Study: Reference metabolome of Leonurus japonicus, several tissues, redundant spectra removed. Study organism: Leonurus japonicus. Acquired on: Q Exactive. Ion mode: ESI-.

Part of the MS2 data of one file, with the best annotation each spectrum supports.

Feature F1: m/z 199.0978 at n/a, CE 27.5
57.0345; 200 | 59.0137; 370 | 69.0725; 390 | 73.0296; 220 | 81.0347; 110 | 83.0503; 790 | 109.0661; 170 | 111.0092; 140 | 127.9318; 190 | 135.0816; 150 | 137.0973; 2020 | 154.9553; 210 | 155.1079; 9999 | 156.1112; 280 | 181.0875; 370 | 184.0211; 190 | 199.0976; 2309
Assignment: Ion C10H15O4-, likely [M-H]- of C10H16O4; structure open. Confidence 0.97.
Peak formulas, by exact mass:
199.0976: C10H15O4- precursor
155.1079: C9H15O2- loss of CO2
137.0973: C9H13O- loss of CH2O3
83.0503: C5H7O- loss of C5H8O3
Possible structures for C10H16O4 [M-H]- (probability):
2,7-dimethyloct-4-enedioic acid, CC(CC=CCC(C)C(=O)O)C(=O)O: 0.11
2,6R-Dimethyl-2E-octen-1,8-dioic acid, CC(=CCCC(C)CC(=O)O)C(=O)O: 0.07
not listed: 0.82

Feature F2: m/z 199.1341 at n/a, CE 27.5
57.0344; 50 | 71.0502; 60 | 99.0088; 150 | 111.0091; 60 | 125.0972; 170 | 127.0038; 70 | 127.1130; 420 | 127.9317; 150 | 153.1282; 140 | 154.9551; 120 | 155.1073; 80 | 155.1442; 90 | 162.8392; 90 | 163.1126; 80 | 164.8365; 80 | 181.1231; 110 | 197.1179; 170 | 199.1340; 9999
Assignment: Composition C11H19O3-; not identified further. Confidence 1.00.
Peak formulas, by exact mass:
199.1340: C11H19O3- precursor
181.1231: C11H17O2- loss of H2O
163.1126: C11H15O- loss of 2 H2O
155.1442: C10H19O- loss of CO2
155.1073: C9H15O2- loss of C2H4O
153.1282: C10H17O- loss of CH2O2
127.1130: C8H15O- loss of C3H4O2
125.0972: C8H13O- loss of C3H6O2
99.0088: C4H3O3- loss of C7H16
71.0502: C4H7O- loss of C7H12O2
57.0344: C3H5O- loss of C8H14O2

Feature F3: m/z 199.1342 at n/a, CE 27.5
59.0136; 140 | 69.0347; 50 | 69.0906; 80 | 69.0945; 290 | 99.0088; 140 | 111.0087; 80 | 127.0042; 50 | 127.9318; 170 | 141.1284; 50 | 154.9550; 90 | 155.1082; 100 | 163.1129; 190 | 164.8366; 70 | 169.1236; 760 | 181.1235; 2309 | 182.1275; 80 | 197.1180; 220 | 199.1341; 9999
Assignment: Composition C11H19O3-; not identified further. Confidence 1.00.
Peak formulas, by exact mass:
199.1341: C11H19O3- precursor
181.1235: C11H17O2- loss of H2O
169.1236: C10H17O2- loss of CH2O
163.1129: C11H15O- loss of 2 H2O
155.1082: C9H15O2- loss of C2H4O
99.0088: C4H3O3- loss of C7H16
59.0136: C2H3O2- loss of C9H16O

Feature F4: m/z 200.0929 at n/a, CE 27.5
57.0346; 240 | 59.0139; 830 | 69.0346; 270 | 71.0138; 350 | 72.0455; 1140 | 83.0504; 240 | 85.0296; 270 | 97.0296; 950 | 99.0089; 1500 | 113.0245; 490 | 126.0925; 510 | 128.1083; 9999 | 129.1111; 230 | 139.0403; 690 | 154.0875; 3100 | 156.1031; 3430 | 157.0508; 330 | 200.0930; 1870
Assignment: Composition C9H14NO4-; not identified further. Confidence 1.00.
Peak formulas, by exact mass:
200.0930: C9H14NO4- precursor
156.1031: C8H14NO2- loss of CO2
154.0875: C8H12NO2- loss of CH2O2
139.0403: C7H7O3- loss of C2H7NO
128.1083: C7H14NO- loss of C2O3
126.0925: C7H12NO- loss of C2H2O3
113.0245: C5H5O3- loss of C4H9NO
99.0089: C4H3O3- loss of C5H11NO
97.0296: C5H5O2- loss of C4H9NO2
72.0455: C3H6NO- loss of C6H8O3
59.0139: C2H3O2- loss of C7H11NO2

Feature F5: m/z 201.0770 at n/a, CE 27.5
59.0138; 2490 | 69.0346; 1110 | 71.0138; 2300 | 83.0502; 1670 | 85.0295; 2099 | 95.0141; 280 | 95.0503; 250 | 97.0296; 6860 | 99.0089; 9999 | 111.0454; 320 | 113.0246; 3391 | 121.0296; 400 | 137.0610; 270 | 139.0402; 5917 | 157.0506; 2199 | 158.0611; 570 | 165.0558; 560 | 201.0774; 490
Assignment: Composition C9H13O5-; not identified further. Confidence 1.00.
Peak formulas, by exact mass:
201.0774: C9H13O5- precursor
165.0558: C9H9O3- loss of 2 H2O
157.0506: C7H9O4- loss of C2H4O
139.0402: C7H7O3- loss of C2H6O2
121.0296: C7H5O2- loss of C2H8O3
113.0246: C5H5O3- loss of C4H8O2
99.0089: C4H3O3- loss of C5H10O2
97.0296: C5H5O2- loss of C4H8O3
85.0295: C4H5O2- loss of C5H8O3
83.0502: C5H7O- loss of C4H6O4
71.0138: C3H3O2- loss of C6H10O3
69.0346: C4H5O- loss of C5H8O4
59.0138: C2H3O2- loss of C7H10O3
